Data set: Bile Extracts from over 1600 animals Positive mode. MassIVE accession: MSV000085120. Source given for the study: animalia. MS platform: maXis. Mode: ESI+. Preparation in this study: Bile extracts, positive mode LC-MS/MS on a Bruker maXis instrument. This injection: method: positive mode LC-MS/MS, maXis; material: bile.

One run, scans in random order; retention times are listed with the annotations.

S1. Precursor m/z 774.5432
strong (>30%): 184.0732 [C5H15NO4P+] 385.2751
medium (5-30%): 98.9856 [H4O4P+] 125.0033 185.0726 386.2788
weak (<5%): 119.0862 [C9H11+] 226.9521 715.4532
Annotation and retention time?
The ion is C45H77NO7P+. Class: Glycerophospholipids. It comes off at 7.39 min.

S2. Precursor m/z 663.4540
strong (>30%): 439.2091 495.2680 [C30H40O4P+ (loss of C12H24)] 551.3243 [C34H48O4P+ (loss of C8H16)]
medium (5-30%): 158.9697 226.9530 336.9359 383.1221 439.1308 440.2107 495.1031 495.1467 495.1920 496.1694 496.2205 496.2674 497.2731 551.2422 552.3196 607.3466 607.3923 [C38H56O4P+ (loss of C4H8)] 608.3965 663.4481 [C42H64O4P+ (precursor)]
Identity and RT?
Ion C42H64O4P+, likely [M+H]+ of C42H63O4P; structure open. Class: Organic phosphoric acids and derivatives. It comes off at 9.79 min.
Ranked candidates for C42H63O4P [M+H]+: Tris(2,4-di-tert-butylphenyl)phosphate, CC(C)(C)c1ccc(OP(=O)(Oc2ccc(C(C)(C)C)cc2C(C)(C)C)Oc2ccc(C(C)(C)C)cc2C(C)(C)C)c(C(C)(C)C)c1: 24% | tris(2,6-ditert-butylphenyl) phosphate, CC(C)(C)c1cccc(C(C)(C)C)c1OP(=O)(Oc1c(C(C)(C)C)cccc1C(C)(C)C)Oc1c(C(C)(C)C)cccc1C(C)(C)C: 5% | tris(2,5-ditert-butylphenyl) phosphate, CC(C)(C)c1ccc(C(C)(C)C)c(OP(=O)(Oc2cc(C(C)(C)C)ccc2C(C)(C)C)Oc2cc(C(C)(C)C)ccc2C(C)(C)C)c1: 4% | something else: 67%

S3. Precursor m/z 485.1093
strong (>30%): 485.1101 [C23H21F3N2NaO3S+ (precursor)]
medium (5-30%): 224.0714 225.0479 227.0437 301.0577
weak (<5%): 104.1061 [C5H14NO+] 184.0683 223.0676 226.0437 228.0478 228.2364 249.0170 281.0613 283.9942 286.0385 299.0654 300.0511 300.9495 357.2495
Annotation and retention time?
The ion is C23H21F3N2NaO3S+. This ion alone may not settle the call. It comes off at 7.05 min.

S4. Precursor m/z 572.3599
strong (>30%): 393.3127 [C28H41O+ (loss of C2H13NO6S)] 518.3280 [C30H48NO4S+ (loss of 3 H2O)] 519.3323
medium (5-30%): 126.0238 [C2H8NO3S+] 131.0858 [C10H11+] 133.1053 [C7H17S+] 145.1026 [C11H13+] 159.1180 [C12H15+] 173.1351 [C10H21S+] 199.1487 [C15H19+] 213.1628 [C16H21+] 227.1790 [C17H23+] 236.0962 239.1777 [C18H23+] 241.1930 [C18H25+] 253.1948 [C19H25+] 255.2088 [C19H27+] 264.1273 [C11H22NO4S+] 281.2270 365.3168 394.3177 520.3249
Identity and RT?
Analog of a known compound (CC(CCC(=O)NCCS(=O)(=O)O)C1C(O)CC2C3C(O)CC4CC(O)CCC4(C)C3CCC21C); mass difference +56.0626, +C4H8. Ion C30H54NO7S+, neutral C30H53NO7S. The scaffold is a hypothesis. It comes off at 5.03 min.

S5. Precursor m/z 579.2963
strong (>30%): 301.1393 [C16H22NaO4+]
medium (5-30%): 105.0726 [C5H13S+] 157.0132 [C6H5O5+] 189.1715 203.1354 215.1797 240.0503 240.1868 250.1777 257.1924 302.1461 333.2112 [C17H33O4S+] 339.2745 [C21H39OS+] 354.1725 365.2899 446.9548 464.2801 501.3621 522.8898 538.2077 539.2634 542.3019
Annotation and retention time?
The ion is C29H48NaO8S+. This ion alone may not settle the call. It comes off at 5.26 min.

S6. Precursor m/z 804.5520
strong (>30%): 184.0733
medium (5-30%): 146.9821 [C2H5NaO4P+] 185.0750 621.4828 622.4897 745.4715 [C41H71NaO8P+ (loss of C3H9N)] 804.5512 [C44H80NNaO8P+ (precursor)]
weak (<5%): 599.5046
Annotation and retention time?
The ion is C44H80NNaO8P+. It comes off at 8.66 min.

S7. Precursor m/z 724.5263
strong (>30%): 361.2708 [C23H37O3+]
medium (5-30%): 105.0712 [C8H9+] 119.0870 [C9H11+] 121.1037 129.0555 [C6H9O3+] 146.9812 147.1173 [C11H15+] 184.0764 [C12H10NO+] 203.1792 [C15H23+] 266.2810 269.2238 [C20H29+] 279.2659 [C19H35O+] 330.2768 362.2739 364.2563 542.4919 543.4958 544.5002 583.4969 666.4847 [C38H69NO6P+ (loss of C3H6O)] 667.4897 668.4979 [C38H71NO6P+ (loss of C3H4O)]
Identity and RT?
The ion is C41H75NO7P+. It comes off at 7.65 min.

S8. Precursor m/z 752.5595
strong (>30%): 184.0740 361.2695 611.5374 [C41H71O3+ (loss of C2H8NO4P)]
medium (5-30%): 95.0887 97.1016 [C7H13+] 105.0691 [C8H9+] 109.1019 [C8H13+] 111.1205 119.0855 [C9H11+] 121.1027 [C9H13+] 133.1048 135.1199 185.0758 203.1793 [C15H23+] 269.2259 [C20H29+] 307.2975 [C21H39O+] 330.2796 [C22H36NO+] 362.2740 387.2928 390.2805 612.5384 613.5521
What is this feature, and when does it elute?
The ion is C43H79NO7P+. Class: Glycerophospholipids. It comes off at 8.33 min.

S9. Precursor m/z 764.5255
strong (>30%): 184.0743
medium (5-30%): 185.0764 203.1886 341.3019 [C21H41O3+] 623.4987 627.5314
weak (<5%): 361.2706 [C23H37O3+]
Annotation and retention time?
Tentative composition C43H75NO8P+. Class: Glycerophospholipids. It comes off at 8.78 min.

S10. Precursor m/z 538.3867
strong (>30%): 184.0723 [C5H15NO4P+]
medium (5-30%): 104.1078 [C5H14NO+] 148.0072 185.0776 355.3211 [C22H43O3+ (loss of C5H14NO4P)] 538.3882 [C27H57NO7P+ (precursor)]
Which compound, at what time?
[M+H]+ of LPC 19:0, C27H56NO7P (rule-based lipid annotation). It comes off at 6.66 min.

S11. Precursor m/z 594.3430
strong (>30%): 148.0058 540.3113
medium (5-30%): 541.3166 542.3098 558.3173 559.3286 573.2753 576.3369
weak (<5%): 149.9988 [C5H5NNaOS+] 577.3434
What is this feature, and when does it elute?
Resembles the [M+Na]+ spectrum of (((3a,7a,14a)-3,7,14-trihydroxy-24-oxocholan-24-yl)amino)ethanesulfonic acid (CC(CCC(=O)NCCS(=O)(=O)O)C1CCC2(O)C3C(O)CC4CC(O)CCC4(C)C3CCC12C, m/z 538.2809); the precursor differs by +C4H8. Formula C30H53NO7S, [M+Na]+. The link is tentative. It comes off at 5.04 min.

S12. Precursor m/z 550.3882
strong (>30%): 184.0748
medium (5-30%): 104.1088 [C5H14NO+] 207.9979 341.3054 [C21H41O3+] 461.2619 550.3911 [C28H57NO7P+ (precursor)]
weak (<5%): 125.0014 [C2H6O4P+] 185.0778 342.3118
Annotation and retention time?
[M+H]+ of LPC 20:1, C28H56NO7P. It comes off at 6.53 min.

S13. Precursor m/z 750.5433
strong (>30%): 184.0741 361.2711 [C23H37O3+]
medium (5-30%): 95.0874 [C7H11+] 105.0735 119.0882 129.0549 [C6H9O3+] 133.1019 [C10H13+] 135.1183 [C10H15+] 147.1194 159.1163 [C12H15+] 161.1291 164.0113 [C4H7NO4P+] 185.0795 203.1806 [C15H23+] 269.2251 [C20H29+] 292.2997 [C20H38N+] 330.2811 [C22H36NO+] 362.2757 390.2747 [C20H41NO4P+] 609.5190 704.4620
weak (<5%): 171.1202
What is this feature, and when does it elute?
The ion is C43H77NO7P+. Class: Glycerophospholipids. It comes off at 7.89 min.

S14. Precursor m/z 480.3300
strong (>30%): 172.0974 [C8H14NO3+] 199.1479 [C15H19+] 209.1319 [C16H17+] 213.1637 [C16H21+] 227.1365 319.2403 [C24H31+ (loss of C3H15NO6)] 337.2484 426.2990 [C27H40NO3+ (loss of 3 H2O)] 427.2995
medium (5-30%): 147.1191 157.1028 [C12H13+] 159.1174 [C12H15+] 183.1199 185.1353 187.1484 [C14H19+] 211.1507 [C16H19+] 227.1780 [C17H23+] 241.1489 241.1915 320.2488 338.2562 [C16H36NO6+ (loss of C11H10)] 412.2821
Annotation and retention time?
[M+H]+ of C27H45NO6: Ala-CA, CC(NC(=O)CCC(C)C1CCC2C3C(O)CC4CC(O)CCC4(C)C3CC(O)C12C)C(=O)O, or an isomer much like it. Class: Steroids and steroid derivatives. It comes off at 4.58 min.
Ranked candidates for C27H45NO6 [M+H]+: Ala-CA, CC(NC(=O)CCC(C)C1CCC2C3C(O)CC4CC(O)CCC4(C)C3CC(O)C12C)C(=O)O: 21% | CC(CCC(=O)NCCC(=O)O)C1CCC2C3C(O)CC4CC(O)CCC4(C)C3CC(O)C12C: 9% | Cholylsarcosine, CC(CCC(=O)N(C)CC(=O)O)C1CCC2C3C(O)CC4CC(O)CCC4(C)C3CC(O)C12C: 4% | something else: 66%

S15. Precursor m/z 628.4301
strong (>30%): 104.1085 [C5H14NO+] 569.3575 [C29H55NaO7P+ (loss of C3H9N)]
medium (5-30%): 146.9826 164.9897 423.3802 424.3870 570.3494 [C28H54NNaO7P+ (loss of C4H10)] 571.3551 628.4279 [C32H64NNaO7P+ (precursor)]
weak (<5%): 302.1448
Annotation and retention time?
[M+Na]+ of LPC 24:1, C32H64NO7P. It comes off at 7.63 min.

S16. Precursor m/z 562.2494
strong (>30%): 126.0241 161.1349 [C9H21S+] 201.1586 208.0647 [C7H14NO4S+] 211.1519 [C13H23S+] 215.1781 [C16H23+] 229.1593 [C16H21O+] 243.1778 [C14H27OS+] 321.2571 [C24H33+] 339.2561 464.2836 [C26H42NO4S+ (loss of H2O4S)] 465.2849
medium (5-30%): 109.1045 149.1342 [C11H17+] 175.1511 [C10H23S+] 177.1299 [C9H21OS+] 189.1701 203.1420 [C14H19O+] 225.1641 [C17H21+] 227.1808 229.1913 243.2108 [C18H27+]
Which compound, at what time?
Ion C26H44NO8S2+, likely [M+H-H2O]+ of C26H45NO9S2; structure open. Class: Steroids and steroid derivatives. It comes off at 3.93 min.
Ranked candidates for C26H45NO9S2 [M+H-H2O]+: Taurochenodeoxycholic acid 3-sulfate, CC(CCC(=O)NCCS(=O)(=O)O)C1CCC2C3C(O)CC4CC(OS(=O)(=O)O)CCC4(C)C3CCC12C: 30% | Taurochenodeoxycholic acid 7-sulfate, CC(CCC(=O)NCCS(=O)(=O)O)C1CCC2C3C(OS(=O)(=O)O)CC4CC(O)CCC4(C)C3CCC12C: 4% | something else: 66%

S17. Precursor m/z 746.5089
strong (>30%): 184.0735
medium (5-30%): 120.9688 [C2H2O4P+] 164.0102 279.2694 361.2738 385.2746 463.2070 463.2247 [C23H37NaO6P+] 605.4936 606.4913 703.4677 [C39H69NaO7P+ (loss of C2H5N)] 704.4529 704.4805 746.5137 [C41H74NNaO7P+ (precursor)]
weak (<5%): 107.0822 185.0803 266.2788 279.2283 [C16H32NaO2+] 386.2486 417.2342 [C19H39NaO6P+]
What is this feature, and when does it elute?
The ion is C41H74NNaO7P+. Class: Glycerophospholipids. This ion alone may not settle the call. It comes off at 7.68 min.

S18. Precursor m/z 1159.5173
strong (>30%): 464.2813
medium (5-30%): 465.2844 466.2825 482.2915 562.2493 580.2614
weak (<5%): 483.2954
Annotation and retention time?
Level 3: C26H45NO9S2 | [2M+H]+ | CC(CCC(=O)NCCS(=O)(=O)O)C1CCC2C3CCC4CC(OS(=O)(=O)O)CCC4(C)C3CC(O)C12C or isomer. It comes off at 3.91 min.

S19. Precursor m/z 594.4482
strong (>30%): 184.0750
medium (5-30%): 104.1112 594.4553 [C31H65NO7P+ (precursor)]
weak (<5%): 185.0760 258.1096 [C8H21NO6P+]
Which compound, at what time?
[M+H]+ of LPC 23:0, C31H64NO7P. It comes off at 7.93 min.

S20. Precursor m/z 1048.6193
strong (>30%): 462.2675 480.2776 498.2872 516.2994 538.2812
medium (5-30%): 337.2480 [C19H33N2O3+] 413.2517 413.2799 463.2703 464.2752 481.2777 482.2743 499.2946 500.2165 502.2561 517.3032 520.2712 521.2809 539.2791 540.2850 560.2582 1031.5920 [C52H91N2O14S2+ (loss of NH3)]
Which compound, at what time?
The ion is C52H94N3O14S2+. This ion alone may not settle the call. It comes off at 4.36 min.

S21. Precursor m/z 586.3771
strong (>30%): 407.3303 532.3433 [C31H50NO4S+ (loss of 3 H2O)] 533.3481
medium (5-30%): 126.0239 [C2H8NO3S+] 145.1025 [C11H13+] 147.1188 159.1175 [C12H15+] 173.1334 [C13H17+] 185.1340 199.1474 [C15H19+] 213.1650 222.0805 227.1797 [C17H23+] 241.1932 [C18H25+] 250.1090 253.1949 [C19H25+] 255.2097 [C19H27+] 278.1416 281.2261 [C21H29+] 389.3222 408.3320 534.3462
Identity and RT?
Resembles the [M+H]+ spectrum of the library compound (CC(CC(=O)NCCS(=O)(=O)O)C1CCC2C3C(O)CC4CC(O)CCC4(C)C3CC(O)C12C, m/z 502.2833); the precursor differs by +C6H12. Formula C31H55NO7S, [M+H]+. The scaffold is a hypothesis. It comes off at 5.47 min.

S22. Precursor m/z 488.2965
strong (>30%): 488.2968 [C26H43NNaO6+ (precursor)]
medium (5-30%): 413.2655 [C24H38NaO4+ (loss of C2H5NO2)] 470.2888 [C26H41NNaO5+ (loss of H2O)]
weak (<5%): 158.0811 [C7H12NO3+] 199.1477 209.1360 210.1265 213.1642 227.1447 [C16H19O+] 319.2426 320.2422 [C16H34NO5+ (loss of C10H9NaO)] 337.2510 338.2508 412.2841 414.2680 430.2914 431.2773 452.2722 470.1959 471.2953 472.2993 486.2498
Which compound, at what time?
The ion is C26H43NNaO6+. Class: Steroids and steroid derivatives. It comes off at 4.54 min.

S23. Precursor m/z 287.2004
strong (>30%): 169.1016 [C13H13+ (loss of C6H14O2)] 211.1479 [C16H19+ (loss of C3H8O2)] 269.1877 [C19H25O+ (loss of H2O)] 287.1994 [C19H27O2+ (precursor)]
medium (5-30%): 97.0682 133.1009 [C10H13+ (loss of C9H14O2)] 145.1012 [C11H13+ (loss of C8H14O2)] 151.1138 [C10H15O+ (loss of C9H12O)] 155.0857 [C12H11+ (loss of C7H16O2)] 157.1033 161.0991 173.0946 [C12H13O+ (loss of C7H14O)] 183.1197 185.1340 [C14H17+ (loss of C5H10O2)] 187.1474 [C14H19+ (loss of C5H8O2)] 195.1142 196.1227 209.1335 [C16H17+ (loss of C3H10O2)] 212.1505 225.1632 [C17H21+ (loss of C2H6O2)] 251.1778 [C19H23+ (loss of 2 H2O)] 270.1913
Annotation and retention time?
The ion is C19H27O2+. It comes off at 4.92 min.

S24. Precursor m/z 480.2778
strong (>30%): 126.0235 [C2H8NO3S+] 199.1476 [C15H19+] 208.0664 [C7H14NO4S+] 213.1658 227.1806 319.2429 337.2505 [C24H33O+ (loss of C2H9NO4S)] 462.2629 [C26H40NO4S+ (loss of H2O)]
medium (5-30%): 119.0883 [C6H15S+] 126.0035 157.1029 159.1155 [C12H15+] 185.1355 [C11H21S+] 201.1625 [C15H21+] 229.1586 [C16H21O+] 241.1737 241.1987 [C15H29S+] 295.2404 [C22H31+ (loss of C4H11NO5S)] 338.2466 [C23H32NO+ (loss of C3H10O4S)] 463.2670 464.2496 [C25H38NO5S+ (loss of CH4)] 480.2739 [C26H42NO5S+ (precursor)]
Identity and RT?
The ion is C26H42NO5S+. Class: Steroids and steroid derivatives. It comes off at 3.48 min.

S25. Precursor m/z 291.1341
strong (>30%): 273.1222 [C15H17N2O3+ (loss of H2O)]
medium (5-30%): 133.1030 [C10H13+ (loss of C5H6N2O4)] 171.1012 [C9H15O3+ (loss of C6H4N2O)] 185.0975 [C13H13O+ (loss of C2H6N2O3)] 186.1132 [C9H16NO3+ (loss of C6H3NO)] 199.1236 [C13H15N2+ (loss of C2H4O4)] 213.0974 214.0965 215.0904 227.1105 228.0997 [C14H14NO2+ (loss of CH5NO2)] 228.1286 245.1306 [C14H17N2O2+ (loss of CH2O2)] 273.0717 274.1151
weak (<5%): 173.1040
What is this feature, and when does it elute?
Ion C15H19N2O4+, likely [M+H]+ of C15H18N2O4; structure open. It comes off at 1.82 min.

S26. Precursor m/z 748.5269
strong (>30%): 184.0746
medium (5-30%): 354.2733 [C17H41NO4P+] 364.2595 [C18H39NO4P+] 385.2744 386.2687
weak (<5%): 97.1008 [C7H13+] 135.0012 185.0767 279.2681 [C19H35O+] 609.5138
What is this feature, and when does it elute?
Tentative composition C43H75NO7P+. Class: Glycerophospholipids. It comes off at 7.47 min.
